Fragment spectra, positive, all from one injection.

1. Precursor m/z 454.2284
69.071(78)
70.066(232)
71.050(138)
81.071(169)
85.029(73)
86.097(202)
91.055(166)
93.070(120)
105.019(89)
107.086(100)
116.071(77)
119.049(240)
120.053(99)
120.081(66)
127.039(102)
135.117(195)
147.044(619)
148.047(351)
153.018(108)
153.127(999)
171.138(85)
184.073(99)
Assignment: Composition C19H36NO11+; not identified further. (p = 1.00). Energy setting: 27.5.

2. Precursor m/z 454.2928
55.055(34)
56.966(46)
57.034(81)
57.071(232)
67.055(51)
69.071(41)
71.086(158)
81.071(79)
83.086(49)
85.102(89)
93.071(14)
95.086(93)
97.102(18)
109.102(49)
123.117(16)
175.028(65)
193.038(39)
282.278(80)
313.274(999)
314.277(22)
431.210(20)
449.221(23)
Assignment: LPE 16:0, C21H44NO7P, [M+H]+; lysophosphatidylethanolamine by its class-specific fragments. Energy setting: 27.5.

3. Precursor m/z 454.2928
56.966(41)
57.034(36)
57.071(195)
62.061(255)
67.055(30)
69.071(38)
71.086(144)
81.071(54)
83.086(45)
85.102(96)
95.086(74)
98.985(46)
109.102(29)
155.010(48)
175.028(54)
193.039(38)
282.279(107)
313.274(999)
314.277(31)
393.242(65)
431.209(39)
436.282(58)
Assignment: LPE 16:0, C21H44NO7P, [M+H]+; lysophosphatidylethanolamine by its class-specific fragments. Energy setting: 27.5.

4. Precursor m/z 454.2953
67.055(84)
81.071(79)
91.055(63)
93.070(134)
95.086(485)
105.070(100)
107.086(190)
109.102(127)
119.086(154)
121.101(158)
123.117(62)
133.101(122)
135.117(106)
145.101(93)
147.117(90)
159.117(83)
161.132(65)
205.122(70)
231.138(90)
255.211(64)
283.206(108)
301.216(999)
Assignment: Likely formula C28H36O4 ([M+NH4]+, ion C28H40NO4+). (p = 0.98). Energy setting: 27.5.
Candidates for C28H36O4 [M+NH4]+, with the chance of each: CC1=CCCC2C(C)(CCC3=CC(=O)OC3)C(C)CC(OC(=O)Cc3ccccc3)C12C (in silico) (0.13); CC1CCC2(C)C(COC(=O)Cc3ccccc3)=CCCC2C1(C)CCC1=CC(=O)OC1 (in silico) (0.03); C=C1CCC2C(C)(COC(=O)Cc3ccccc3)CCCC2(C)C1CCC1=CC(=O)OC1 (in silico) (0.03); none of these (0.81)

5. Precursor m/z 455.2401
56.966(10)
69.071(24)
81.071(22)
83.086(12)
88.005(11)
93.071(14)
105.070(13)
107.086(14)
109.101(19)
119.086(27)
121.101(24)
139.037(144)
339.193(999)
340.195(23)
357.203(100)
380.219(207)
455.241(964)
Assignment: Likely formula C25H36O6 ([M+Na]+, ion C25H36NaO6+). Likely class: Prenol lipids. (p = 0.97). Energy setting: 27.5.

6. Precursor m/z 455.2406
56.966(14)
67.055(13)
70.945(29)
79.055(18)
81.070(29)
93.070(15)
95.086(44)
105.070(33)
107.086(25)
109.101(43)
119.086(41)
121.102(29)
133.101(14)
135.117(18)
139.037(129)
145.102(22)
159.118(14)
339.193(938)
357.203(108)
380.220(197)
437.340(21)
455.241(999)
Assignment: Likely formula C25H36O6 ([M+Na]+, ion C25H36NaO6+). (p = 0.96). Energy setting: 27.5.

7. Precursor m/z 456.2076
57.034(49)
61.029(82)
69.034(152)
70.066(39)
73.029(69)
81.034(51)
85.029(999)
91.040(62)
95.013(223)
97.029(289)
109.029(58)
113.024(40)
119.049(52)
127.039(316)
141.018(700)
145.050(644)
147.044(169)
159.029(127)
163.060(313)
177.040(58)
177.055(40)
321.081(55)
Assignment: Likely formula C18H30O12 ([M+NH4]+, ion C18H34NO12+). (p = 0.97). Energy setting: 27.5.

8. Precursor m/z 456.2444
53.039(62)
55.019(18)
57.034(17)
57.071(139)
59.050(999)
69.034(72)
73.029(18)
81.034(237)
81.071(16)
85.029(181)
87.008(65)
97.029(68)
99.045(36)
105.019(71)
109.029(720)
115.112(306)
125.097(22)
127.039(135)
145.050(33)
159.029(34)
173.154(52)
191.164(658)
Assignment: Likely formula C19H34O11 ([M+NH4]+, ion C19H38NO11+). (p = 0.97). Energy setting: 27.5.

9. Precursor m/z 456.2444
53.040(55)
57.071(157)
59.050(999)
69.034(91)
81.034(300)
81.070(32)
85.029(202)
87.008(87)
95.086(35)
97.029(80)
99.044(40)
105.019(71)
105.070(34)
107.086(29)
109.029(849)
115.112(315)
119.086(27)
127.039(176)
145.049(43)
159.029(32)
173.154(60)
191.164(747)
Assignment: Likely formula C19H34O11 ([M+NH4]+, ion C19H38NO11+). (p = 0.96). Energy setting: 27.5.

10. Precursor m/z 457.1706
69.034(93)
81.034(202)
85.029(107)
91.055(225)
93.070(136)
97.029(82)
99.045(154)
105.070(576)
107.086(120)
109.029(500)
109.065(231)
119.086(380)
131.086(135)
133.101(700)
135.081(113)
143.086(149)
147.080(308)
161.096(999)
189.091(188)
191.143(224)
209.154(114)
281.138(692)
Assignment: Level 4: C21H28O11 | [M+H]+. Energy setting: 27.5.

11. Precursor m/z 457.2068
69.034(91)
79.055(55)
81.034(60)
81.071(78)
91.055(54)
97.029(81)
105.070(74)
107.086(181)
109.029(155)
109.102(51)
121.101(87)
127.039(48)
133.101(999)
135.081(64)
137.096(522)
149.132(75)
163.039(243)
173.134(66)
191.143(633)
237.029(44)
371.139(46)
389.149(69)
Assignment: Likely formula C22H32O10 ([M+H]+, ion C22H33O10+). (p = 0.96). Energy setting: 27.5.
Candidates for C22H32O10 [M+H]+, with the chance of each: CC1=CC(=O)CC(C)(C)C1C=CC(C)OC1OC(COC(=O)CC(=O)O)C(O)C(O)C1O (in silico) (0.21); none of these (0.79)

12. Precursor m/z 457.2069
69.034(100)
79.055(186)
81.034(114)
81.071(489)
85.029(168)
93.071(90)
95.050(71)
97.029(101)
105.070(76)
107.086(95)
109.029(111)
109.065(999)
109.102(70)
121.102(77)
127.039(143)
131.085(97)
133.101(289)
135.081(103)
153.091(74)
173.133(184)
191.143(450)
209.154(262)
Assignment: Composition C22H33O10+; not identified further. (p = 0.99). Energy setting: 27.5.

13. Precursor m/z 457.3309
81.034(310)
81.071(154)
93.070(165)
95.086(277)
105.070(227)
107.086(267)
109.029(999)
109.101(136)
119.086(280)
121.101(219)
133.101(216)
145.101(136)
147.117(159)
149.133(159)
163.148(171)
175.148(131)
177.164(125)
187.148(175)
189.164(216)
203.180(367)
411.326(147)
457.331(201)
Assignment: Level 3: related to the [M+H-H2O]+ ion of Asiatic Acid, CC1CCC2(C(=O)O)CCC3(C)C(=CCC4C5(C)CC(O)C(O)C(C)(CO)C5CCC43C)C2C1C, with -CH2 (-14.0157 Da). Ion formula C29H45O4+. Treat the relationship as a lead only. Energy setting: 27.5.

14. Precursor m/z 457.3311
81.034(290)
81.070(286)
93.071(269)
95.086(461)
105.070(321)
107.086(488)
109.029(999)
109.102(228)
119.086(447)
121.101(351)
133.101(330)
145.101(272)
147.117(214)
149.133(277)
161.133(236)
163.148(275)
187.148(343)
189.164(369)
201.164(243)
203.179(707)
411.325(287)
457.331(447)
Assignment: Level 3: related to the [M+H-H2O]+ ion of Asiatic Acid, CC1CCC2(C(=O)O)CCC3(C)C(=CCC4C5(C)CC(O)C(O)C(C)(CO)C5CCC43C)C2C1C, with -CH2 (-14.0157 Da). That gives C29H45O4+. The formula is firmer than the structure. Energy setting: 27.5.

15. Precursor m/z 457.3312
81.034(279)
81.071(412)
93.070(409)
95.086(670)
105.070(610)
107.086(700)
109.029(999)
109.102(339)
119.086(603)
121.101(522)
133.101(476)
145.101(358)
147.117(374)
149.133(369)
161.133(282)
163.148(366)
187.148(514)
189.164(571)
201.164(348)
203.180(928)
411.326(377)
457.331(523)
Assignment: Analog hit: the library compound | CC(=CCCC(C)C1CCC2(C)C3=CCC4C(C)(C)C(=O)CCC4(C)C3CCC12C)C(=O)O | [M+H]+ | delta +1.9793 | +O -CH2. So [M+H]+ of C29H44O4. The formula is firmer than the structure. Energy setting: 27.5.

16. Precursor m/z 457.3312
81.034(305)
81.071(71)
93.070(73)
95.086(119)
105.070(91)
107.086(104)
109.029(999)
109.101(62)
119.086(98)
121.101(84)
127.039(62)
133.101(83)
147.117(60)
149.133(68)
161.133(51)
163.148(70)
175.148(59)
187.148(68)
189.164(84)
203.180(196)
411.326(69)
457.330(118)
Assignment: Composition C29H45O4+; not identified further. (p = 1.00). Energy setting: 27.5.

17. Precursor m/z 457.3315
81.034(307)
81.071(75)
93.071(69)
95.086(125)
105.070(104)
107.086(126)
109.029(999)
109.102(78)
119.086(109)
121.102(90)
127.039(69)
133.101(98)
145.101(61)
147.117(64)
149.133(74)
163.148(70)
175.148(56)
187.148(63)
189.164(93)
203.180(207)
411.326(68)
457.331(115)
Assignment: Composition C29H45O4+; not identified further. (p = 1.00). Energy setting: 27.5.

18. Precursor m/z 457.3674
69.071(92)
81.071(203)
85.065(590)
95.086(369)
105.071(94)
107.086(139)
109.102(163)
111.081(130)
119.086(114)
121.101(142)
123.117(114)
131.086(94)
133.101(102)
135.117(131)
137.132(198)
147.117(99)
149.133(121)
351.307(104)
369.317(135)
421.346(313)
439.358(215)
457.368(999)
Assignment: Likely formula C30H48O3 ([M+H]+, ion C30H49O3+). (p = 0.84). Energy setting: 27.5.
Candidates for C30H48O3 [M+H]+, with the chance of each: CC1C(=O)CC(O)C2C1(C)CC(=O)C1C2(C)CCC2(C)C3CC(C)(C)CCC3(C)CCC12C (in silico) (0.09); Polpunonic acid, CC1C(=O)CCC2C1(C)CCC1C2(C)CCC2(C)C3CC(C)(C(=O)O)CCC3(C)CCC12C (0.03); none of these (0.88)

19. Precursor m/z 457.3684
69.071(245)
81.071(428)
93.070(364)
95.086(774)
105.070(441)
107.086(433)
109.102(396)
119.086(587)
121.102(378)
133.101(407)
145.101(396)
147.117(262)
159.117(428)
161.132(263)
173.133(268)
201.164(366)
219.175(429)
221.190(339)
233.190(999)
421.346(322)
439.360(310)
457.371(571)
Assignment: Likely formula C30H48O3 ([M+H]+, ion C30H49O3+). (p = 0.91). Energy setting: 27.5.

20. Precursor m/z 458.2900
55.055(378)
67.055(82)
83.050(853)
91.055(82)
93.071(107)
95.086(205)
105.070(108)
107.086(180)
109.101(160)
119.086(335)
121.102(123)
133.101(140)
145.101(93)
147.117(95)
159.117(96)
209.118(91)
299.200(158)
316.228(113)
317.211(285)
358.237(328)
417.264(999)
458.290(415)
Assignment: Composition C27H40NO5+; not identified further. (p = 0.93). Energy setting: 27.5.

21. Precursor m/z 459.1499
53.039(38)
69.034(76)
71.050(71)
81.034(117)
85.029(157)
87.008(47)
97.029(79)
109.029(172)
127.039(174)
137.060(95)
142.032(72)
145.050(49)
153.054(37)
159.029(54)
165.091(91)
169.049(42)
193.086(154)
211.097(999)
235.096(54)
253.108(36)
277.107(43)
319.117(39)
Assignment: Likely formula C20H26O12 ([M+H]+, ion C20H27O12+). (p = 0.95). Energy setting: 27.5.

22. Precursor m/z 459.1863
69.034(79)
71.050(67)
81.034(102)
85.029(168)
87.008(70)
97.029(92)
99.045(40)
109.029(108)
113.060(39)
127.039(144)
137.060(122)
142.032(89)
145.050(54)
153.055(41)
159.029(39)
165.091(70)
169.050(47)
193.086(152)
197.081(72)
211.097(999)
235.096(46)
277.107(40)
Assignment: Best ion formula, uncertain: C21H31O11+. (p = 0.83). Energy setting: 27.5.

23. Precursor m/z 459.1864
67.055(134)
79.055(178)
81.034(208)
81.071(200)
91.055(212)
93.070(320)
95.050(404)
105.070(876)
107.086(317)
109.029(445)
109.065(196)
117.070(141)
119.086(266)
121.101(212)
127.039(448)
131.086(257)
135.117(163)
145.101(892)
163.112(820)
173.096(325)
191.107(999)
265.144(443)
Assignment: Best ion formula, uncertain: C21H31O11+. (p = 0.87). Energy setting: 27.5.

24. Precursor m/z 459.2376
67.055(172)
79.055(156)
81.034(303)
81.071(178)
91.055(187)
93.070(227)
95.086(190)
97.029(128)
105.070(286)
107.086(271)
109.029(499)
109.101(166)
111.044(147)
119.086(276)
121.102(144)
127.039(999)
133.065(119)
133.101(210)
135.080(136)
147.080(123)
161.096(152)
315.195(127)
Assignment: Composition C26H35O7+; not identified further. (p = 1.00). Energy setting: 27.5.

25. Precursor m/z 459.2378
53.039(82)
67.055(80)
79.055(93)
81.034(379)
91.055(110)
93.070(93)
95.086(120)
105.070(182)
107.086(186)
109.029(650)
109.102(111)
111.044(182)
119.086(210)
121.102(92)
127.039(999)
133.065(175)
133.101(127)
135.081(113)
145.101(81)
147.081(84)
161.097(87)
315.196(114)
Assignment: Composition C26H35O7+; not identified further. (p = 1.00). Energy setting: 27.5.

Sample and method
Organism listed for the study: Solidago canadensis
MS platform: Q Exactive
Data set: Reference metabolome of Solidago canadensis, several tissues, redundant spectra removed
